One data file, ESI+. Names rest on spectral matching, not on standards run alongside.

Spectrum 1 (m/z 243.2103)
55.054; 4 = C4H7+,
67.051; 3,
67.054; 15 = C5H7+,
69.070; 3 = C5H9+,
79.054; 13 = C6H7+,
81.070; 15 = C6H9+,
91.063; 6,
93.070; 11 = C7H9+,
95.085; 13 = C7H11+,
105.070; 12 = C8H9+,
107.085; 7 = C8H11+,
109.101; 6 = C8H13+,
117.070; 4 = C9H9+,
119.085; 9 = C9H11+,
121.101; 20 = C9H13+,
131.085; 19 = C10H11+,
133.101; 13 = C10H13+,
135.117; 8 = C10H15+,
145.101; 14 = C11H13+ loss of C7H14,
147.117; 23 = C11H15+ loss of C7H12,
149.133; 3 = C11H17+ loss of C7H10,
159.117; 9 = C12H15+ loss of C6H12,
161.132; 17 = C12H17+ loss of C6H10,
173.132; 11 = C13H17+ loss of C5H10,
175.148; 5 = C13H19+ loss of C5H8,
187.148; 8 = C14H19+ loss of C4H8,
201.164; 4 = C15H21+ loss of C3H6,
243.211; 100 = C18H27+ (precursor)
Best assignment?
Composition C18H27+; not identified further. tR 381 s.

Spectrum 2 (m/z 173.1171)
55.054; 14 = C4H7+,
57.034; 3,
57.070; 3,
59.049; 7 = C3H7O+,
67.054; 100 = C5H7+,
71.049; 3,
81.070; 14 = C6H9+ loss of C3H8O3,
83.085; 8 = C6H11+ loss of C3H6O3,
85.065; 3,
86.096; 7,
93.070; 3,
95.085; 5 = C7H11+ loss of C2H6O3,
100.112; 3,
109.101; 84 = C8H13+ loss of CH2O2 + H2O,
119.085; 7 = C9H11+ loss of 3 H2O,
131.085; 8,
137.097; 2,
145.101; 3,
149.940; 3,
173.117; 9 = C9H17O3+ (precursor)
Identity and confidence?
C9H17O3+; most likely C9H16O3 as [M+H]+. No structure assigned. tR 381 s.
Possible structures for C9H16O3 [M+H]+ (probability): FA 9:1+1O, O=CCCCCCCCC(=O)O (14%) | not listed (86%)

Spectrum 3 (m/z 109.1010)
55.054; 9 = C4H7+ loss of C4H6,
67.054; 100 = C5H7+ loss of C3H6,
69.070; 4,
79.054; 5 = C6H7+ loss of C2H6,
81.070; 25 = C6H9+ loss of C2H4,
107.085; 3,
109.101; 80 = C8H13+ (precursor)
Which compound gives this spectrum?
Composition C8H13+; not identified further. tR 381 s.

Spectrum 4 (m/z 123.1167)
55.054; 8 = C4H7+ loss of C5H8,
57.070; 3,
67.054; 29 = C5H7+ loss of C4H8,
79.054; 8 = C6H7+ loss of C3H8,
81.070; 100 = C6H9+ loss of C3H6,
95.085; 7 = C7H11+ loss of C2H4,
123.117; 24 = C9H15+ (precursor)
What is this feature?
Composition C9H15+; not identified further. tR 382 s.

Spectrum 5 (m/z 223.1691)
55.054; 7 = C4H7+,
58.065; 16,
59.936; 5,
67.054; 41 = C5H7+,
69.070; 8 = C5H9+,
79.054; 12 = C6H7+,
81.070; 85 = C6H9+,
81.955; 8,
83.085; 5 = C6H11+,
93.070; 17 = C7H9+,
95.085; 100 = C7H11+,
107.085; 18 = C8H11+,
109.101; 43 = C8H13+,
113.965; 7,
119.049; 10 = C8H7O+,
121.101; 12 = C9H13+,
123.117; 8 = C9H15+,
131.974; 6,
149.024; 13,
155.974; 6,
187.149; 11 = C14H19+ loss of 2 H2O,
205.158; 9 = C14H21O+ loss of H2O,
223.168; 40 = C14H23O2+ (precursor)
Annotation?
Composition C14H23O2+; not identified further. tR 382 s.

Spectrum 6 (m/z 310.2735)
55.055; 17 = C4H7+,
56.050; 11 = C3H6N+,
60.045; 21 = C2H6NO+,
67.054; 22 = C5H7+,
68.050; 8 = C4H6N+,
69.070; 8 = C5H9+,
79.054; 19 = C6H7+,
80.049; 10 = C5H6N+,
81.070; 100 = C6H9+,
82.065; 9 = C5H8N+,
83.085; 11 = C6H11+,
86.060; 35 = C4H8NO+,
91.060; 11,
93.070; 15 = C7H9+,
94.065; 8 = C6H8N+,
95.086; 39 = C7H11+,
105.070; 13 = C8H9+,
107.085; 11 = C8H11+,
109.101; 16 = C8H13+,
119.085; 12 = C9H11+,
121.028; 9,
121.101; 7 = C9H13+,
123.117; 12 = C9H15+,
145.101; 7 = C11H13+,
172.060; 7,
274.093; 10,
274.252; 8 = C19H32N+ loss of 2 H2O,
292.264; 44 = C19H34NO+ loss of H2O
What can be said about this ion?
Composition C19H36NO2+; not identified further. tR 385 s.

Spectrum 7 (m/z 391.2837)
67.054; 14,
79.054; 10 = C6H7+,
81.070; 26 = C6H9+,
93.070; 19 = C7H9+,
95.085; 21 = C7H11+,
105.070; 21 = C8H9+,
107.086; 25 = C8H11+,
109.101; 17 = C8H13+,
119.085; 18 = C9H11+,
121.101; 14 = C9H13+,
131.085; 13 = C10H11+,
133.101; 17 = C10H13+,
143.085; 10 = C11H11+,
145.101; 84 = C11H13+,
147.117; 19 = C11H15+,
149.133; 25 = C11H17+,
157.101; 13 = C12H13+,
159.117; 19 = C12H15+,
161.132; 14 = C12H17+,
199.148; 22 = C15H19+,
201.164; 16 = C15H21+,
213.164; 15 = C16H21+,
215.179; 16 = C16H23+,
227.179; 9 = C17H23+,
309.257; 100 = C23H33+ loss of CH6O4,
337.252; 27 = C24H33O+ loss of 3 H2O,
355.263; 91 = C24H35O2+ loss of 2 H2O,
373.273; 52 = C24H37O3+ loss of H2O
Which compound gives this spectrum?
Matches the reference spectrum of 12-Ketolithocholic acid. Formula C24H38O4, ion [M+H]+, structure CC(CCC(=O)O)C1CCC2C3CCC4CC(O)CCC4(C)C3CC(=O)C12C. tR 388 s.

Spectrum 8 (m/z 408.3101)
67.054; 8 = C5H7+,
81.070; 17 = C6H9+,
93.070; 15 = C7H9+,
95.086; 16 = C7H11+,
105.070; 14 = C8H9+,
107.086; 23 = C8H11+,
109.101; 9 = C8H13+,
119.085; 16 = C9H11+,
121.101; 12 = C9H13+,
131.086; 13 = C10H11+,
133.101; 15 = C10H13+,
135.117; 7 = C10H15+,
145.101; 63 = C11H13+,
147.117; 16 = C11H15+,
149.133; 21 = C11H17+,
157.101; 8 = C12H13+,
159.116; 14 = C12H15+,
161.133; 12 = C12H17+,
173.133; 9 = C13H17+,
199.148; 21 = C15H19+,
201.164; 8 = C15H21+,
213.164; 13 = C16H21+,
227.179; 7,
309.257; 68 = C23H33+ loss of CH9NO4,
337.251; 19,
355.262; 79 = C24H35O2+ loss of 2 H2O + NH3,
373.273; 100 = C24H37O3+ loss of H2O + NH3,
391.284; 34 = C24H39O4+ loss of NH3
What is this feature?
12-Ketolithocholic acid, C24H38O4, [M+NH4]+, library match (level 2). SMILES CC(CCC(=O)O)C1CCC2C3CCC4CC(O)CCC4(C)C3CC(=O)C12C Stereochemistry is not determined. tR 388 s.

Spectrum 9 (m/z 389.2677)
67.054; 8 = C5H7+,
81.070; 15 = C6H9+,
93.070; 12 = C7H9+,
95.085; 13 = C7H11+,
105.070; 34 = C8H9+,
107.085; 16 = C8H11+,
109.101; 9 = C8H13+,
119.086; 18 = C9H11+,
121.101; 7 = C9H13+,
131.085; 8 = C10H11+,
133.101; 13 = C10H13+,
143.085; 7 = C11H11+,
145.101; 40 = C11H13+,
147.117; 85 = C11H15+,
157.101; 12 = C12H13+,
159.117; 16 = C12H15+,
161.132; 11 = C12H17+,
171.116; 9 = C13H15+,
185.132; 8 = C14H17+,
197.133; 13 = C15H17+,
199.148; 19 = C15H19+,
211.148; 13 = C16H19+,
213.163; 14 = C16H21+,
307.242; 15 = C23H31+ loss of CH6O4,
325.252; 97 = C23H33O+ loss of CH2O2 + H2O,
335.237; 15 = C24H31O+ loss of 3 H2O,
353.247; 31 = C24H33O2+ loss of 2 H2O,
371.258; 100 = C24H35O3+ loss of H2O
Best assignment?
Composition C24H37O4+; not identified further. Class: Steroids and steroid derivatives. tR 389 s.

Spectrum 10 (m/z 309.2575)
55.055; 4 = C4H7+,
67.054; 8 = C5H7+,
69.070; 4 = C5H9+,
79.054; 5 = C6H7+,
81.070; 10 = C6H9+,
83.086; 5 = C6H11+,
93.070; 9 = C7H9+,
95.085; 8 = C7H11+,
105.070; 6 = C8H9+,
107.086; 10 = C8H11+,
109.101; 6 = C8H13+,
119.086; 6 = C9H11+,
121.101; 5 = C9H13+,
133.101; 4 = C10H13+,
145.101; 39 = C11H13+,
147.117; 5 = C11H15+,
149.133; 12 = C11H17+,
157.101; 4 = C12H13+,
159.116; 4 = C12H15+,
161.132; 6 = C12H17+,
199.148; 7 = C15H19+,
201.164; 7 = C15H21+,
213.164; 7 = C16H21+ loss of C7H12,
215.179; 6 = C16H23+ loss of C7H10,
227.179; 4 = C17H23+ loss of C6H10,
277.216; 3,
291.195; 3,
309.257; 100 = C23H33+ (precursor)
Which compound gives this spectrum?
Best ion formula, uncertain: C23H33+. May be an in-source fragment. May be an in-source fragment of scan 7. tR 390 s.

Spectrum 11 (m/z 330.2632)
55.054; 65 = C4H7+,
67.054; 75 = C5H7+,
69.070; 27 = C5H9+,
71.085; 61 = C5H11+,
79.054; 30 = C6H7+,
81.070; 69 = C6H9+,
83.085; 40 = C6H11+,
93.070; 39 = C7H9+,
95.085; 46 = C7H11+,
97.101; 55 = C7H13+,
99.080; 52 = C6H11O+,
105.070; 18 = C8H9+,
107.085; 29 = C8H11+,
109.101; 33 = C8H13+,
111.081; 12 = C7H11O+,
119.086; 16 = C9H11+,
123.117; 12 = C9H15+,
125.096; 37 = C8H13O+,
133.101; 13 = C10H13+,
135.117; 11 = C10H15+,
151.112; 23 = C10H15O+,
155.106; 11 = C9H15O2+,
161.133; 16 = C12H17+,
173.117; 22 = C9H17O3+,
179.143; 25 = C12H19O+,
189.112; 90 = C9H17O4+,
277.216; 100 = C18H29O2+ loss of 2 H2O + NH3,
295.226; 39 = C18H31O3+ loss of H2O + NH3
Which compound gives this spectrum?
C18H36NO4+; most likely C18H32O4 as [M+NH4]+. No structure assigned. tR 391 s.

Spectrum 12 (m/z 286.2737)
55.054; 7 = C4H7+,
56.028; 2,
56.050; 15 = C3H6N+,
57.070; 14 = C4H9+,
60.042; 2,
60.045; 13 = C2H6NO+,
67.054; 6 = C5H7+,
69.070; 6 = C5H9+,
70.065; 5 = C4H8N+,
71.085; 6 = C5H11+,
81.070; 10 = C6H9+,
83.049; 3 = C5H7O+,
83.085; 5 = C6H11+,
85.101; 3 = C6H13+,
86.060; 3 = C4H8NO+,
93.070; 2 = C7H9+,
95.085; 10 = C7H11+,
97.101; 2 = C7H13+,
208.836; 2,
235.898; 3,
240.269; 8 = C16H34N+ loss of CH2O2,
250.253; 4 = C17H32N+ loss of 2 H2O,
256.263; 26 = C16H34NO+ loss of CH2O,
268.263; 20 = C17H34NO+ loss of H2O,
286.274; 100 = C17H36NO2+ (precursor)
What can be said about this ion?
Composition C17H36NO2+; not identified further. tR 393 s.

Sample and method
Source: Mus musculus
Instrument: Q Exactive
Material: feces
Genotype: heterozygous Baat knockout
Extract: 70% methanol
Study: BAAT knockout mouse metabolome
Tags: Mouse, bile acid, BAAT
